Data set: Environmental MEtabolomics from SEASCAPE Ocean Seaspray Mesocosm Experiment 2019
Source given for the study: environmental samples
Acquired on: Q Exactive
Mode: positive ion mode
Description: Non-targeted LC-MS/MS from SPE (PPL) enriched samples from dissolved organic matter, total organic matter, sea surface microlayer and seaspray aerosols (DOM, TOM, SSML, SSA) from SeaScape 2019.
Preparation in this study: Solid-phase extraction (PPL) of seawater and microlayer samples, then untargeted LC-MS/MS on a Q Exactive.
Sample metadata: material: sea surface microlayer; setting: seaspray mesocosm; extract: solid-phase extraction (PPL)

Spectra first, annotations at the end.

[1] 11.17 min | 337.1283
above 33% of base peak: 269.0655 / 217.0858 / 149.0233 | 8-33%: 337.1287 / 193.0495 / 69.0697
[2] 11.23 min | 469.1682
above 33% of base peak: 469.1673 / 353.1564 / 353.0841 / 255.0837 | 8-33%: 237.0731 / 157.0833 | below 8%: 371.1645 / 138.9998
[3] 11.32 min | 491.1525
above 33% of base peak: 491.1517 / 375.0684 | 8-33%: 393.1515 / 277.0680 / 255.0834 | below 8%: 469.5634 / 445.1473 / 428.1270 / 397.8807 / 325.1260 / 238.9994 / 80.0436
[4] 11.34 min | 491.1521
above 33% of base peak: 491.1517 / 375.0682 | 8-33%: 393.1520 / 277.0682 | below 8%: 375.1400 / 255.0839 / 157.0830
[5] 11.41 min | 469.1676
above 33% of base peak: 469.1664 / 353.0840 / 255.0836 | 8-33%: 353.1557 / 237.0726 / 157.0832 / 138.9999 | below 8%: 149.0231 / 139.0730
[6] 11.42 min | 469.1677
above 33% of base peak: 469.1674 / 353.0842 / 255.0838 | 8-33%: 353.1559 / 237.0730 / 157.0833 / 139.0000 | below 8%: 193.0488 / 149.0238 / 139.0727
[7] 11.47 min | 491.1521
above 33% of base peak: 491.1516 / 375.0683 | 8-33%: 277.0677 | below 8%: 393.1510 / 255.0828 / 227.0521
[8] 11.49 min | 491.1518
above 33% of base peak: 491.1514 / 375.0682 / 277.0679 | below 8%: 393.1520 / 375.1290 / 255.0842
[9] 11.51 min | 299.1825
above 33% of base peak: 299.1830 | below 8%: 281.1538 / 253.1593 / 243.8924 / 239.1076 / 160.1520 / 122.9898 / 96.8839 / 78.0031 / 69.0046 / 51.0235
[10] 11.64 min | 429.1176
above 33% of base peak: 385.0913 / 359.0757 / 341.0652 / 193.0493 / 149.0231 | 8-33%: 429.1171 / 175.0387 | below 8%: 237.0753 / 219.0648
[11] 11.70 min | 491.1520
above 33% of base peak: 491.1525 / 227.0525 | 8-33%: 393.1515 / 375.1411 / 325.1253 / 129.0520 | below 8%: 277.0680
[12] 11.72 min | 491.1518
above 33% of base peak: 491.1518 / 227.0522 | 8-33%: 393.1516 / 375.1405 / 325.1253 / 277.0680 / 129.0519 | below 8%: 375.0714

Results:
1 (337.1283): Ion formula C17H21O7+; adduct and structure open. (p = 0.97).
Peak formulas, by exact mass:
- 69.0697 = C5H9+
- 149.0233 = C8H5O3+
- 193.0495 = C10H9O4+
- 217.0858 = C13H13O3+
- 269.0655 = C12H13O7+ (loss of C5H8)
- 337.1287 = precursor
2 (469.1682): Likely formula C20H30O11 ([M+Na]+, ion C20H30NaO11+). (p = 0.94).
Peak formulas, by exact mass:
- 138.9998 = C4H4NaO4+
- 157.0833 = C6H14NaO3+
- 237.0731 = C10H14NaO5+
- 255.0837 = C10H16NaO6+
- 353.0841 = C14H18NaO9+
- 353.1564 = C16H26NaO7+
- 469.1673 = precursor
3 (491.1525): Likely formula C22H28O11 ([M+Na]+, ion C22H28NaO11+). (p = 0.93).
Peak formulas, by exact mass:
- 255.0834 = C10H16NaO6+
- 277.0680 = C12H14NaO6+
- 325.1260 = C14H22NaO7+
- 375.0684 = C16H16NaO9+
- 393.1515 = C18H26NaO8+ (loss of C4H2O3)
- 445.1473 = C21H26NaO9+ (loss of CH2O2)
- 491.1517 = precursor
4 (491.1521): Likely formula C22H28O11 ([M+Na]+, ion C22H28NaO11+). (p = 0.96).
Peak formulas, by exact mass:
- 157.0830 = C6H14NaO3+
- 255.0839 = C10H16NaO6+
- 277.0682 = C12H14NaO6+
- 375.0682 = C16H16NaO9+
- 375.1400 = C18H24NaO7+
- 393.1520 = C18H26NaO8+ (loss of C4H2O3)
- 491.1517 = precursor
5 (469.1676): Likely formula C20H30O11 ([M+Na]+, ion C20H30NaO11+).
Peak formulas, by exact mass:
- 138.9999 = C4H4NaO4+
- 139.0730 = C6H12NaO2+
- 149.0231 = C8H5O3+
- 157.0832 = C6H14NaO3+
- 237.0726 = C10H14NaO5+
- 255.0836 = C10H16NaO6+
- 353.0840 = C14H18NaO9+
- 353.1557 = C16H26NaO7+
- 469.1664 = precursor
6 (469.1677): Likely formula C20H30O11 ([M+Na]+, ion C20H30NaO11+).
Peak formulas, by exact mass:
- 139.0000 = C4H4NaO4+
- 139.0727 = C6H12NaO2+
- 149.0238 = C8H5O3+
- 157.0833 = C6H14NaO3+
- 193.0488 = C10H9O4+
- 237.0730 = C10H14NaO5+
- 255.0838 = C10H16NaO6+
- 353.0842 = C14H18NaO9+
- 353.1559 = C16H26NaO7+
- 469.1674 = precursor
7 (491.1521): Likely formula C22H28O11 ([M+Na]+, ion C22H28NaO11+).
Peak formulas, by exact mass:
- 227.0521 = C8H12NaO6+
- 255.0828 = C10H16NaO6+
- 277.0677 = C12H14NaO6+
- 375.0683 = C16H16NaO9+
- 393.1510 = C18H26NaO8+ (loss of C4H2O3)
- 491.1516 = precursor
8 (491.1518): Likely formula C22H28O11 ([M+Na]+, ion C22H28NaO11+). (p = 0.97).
Peak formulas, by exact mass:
- 255.0842 = C10H16NaO6+
- 277.0679 = C12H14NaO6+
- 375.0682 = C16H16NaO9+
- 375.1290 = C16H23O10+
- 393.1520 = C18H26NaO8+ (loss of C4H2O3)
- 491.1514 = precursor
9 (299.1825): Unknown.
10 (429.1176): Ion formula C22H21O9+; adduct and structure open. Likely class: Carboxylic acids and derivatives. (p = 0.99).
Peak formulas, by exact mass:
- 149.0231 = C8H5O3+
- 175.0387 = C10H7O3+
- 193.0493 = C10H9O4+
- 219.0648 = C12H11O4+
- 237.0753 = C12H13O5+
- 341.0652 = C18H13O7+ (loss of C4H8O2)
- 359.0757 = C18H15O8+ (loss of C4H6O)
- 385.0913 = C20H17O8+ (loss of C2H4O)
- 429.1171 = precursor
11 (491.1520): Likely formula C22H28O11 ([M+Na]+, ion C22H28NaO11+). (p = 0.97).
Peak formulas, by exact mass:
- 129.0520 = C4H10NaO3+
- 227.0525 = C8H12NaO6+
- 277.0680 = C12H14NaO6+
- 325.1253 = C14H22NaO7+
- 375.1411 = C18H24NaO7+
- 393.1515 = C18H26NaO8+ (loss of C4H2O3)
- 491.1525 = precursor
12 (491.1518): Likely formula C22H28O11 ([M+Na]+, ion C22H28NaO11+).
Peak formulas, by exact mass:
- 129.0519 = C4H10NaO3+
- 227.0522 = C8H12NaO6+
- 277.0680 = C12H14NaO6+
- 325.1253 = C14H22NaO7+
- 375.1405 = C18H24NaO7+
- 393.1516 = C18H26NaO8+ (loss of C4H2O3)
- 491.1518 = precursor
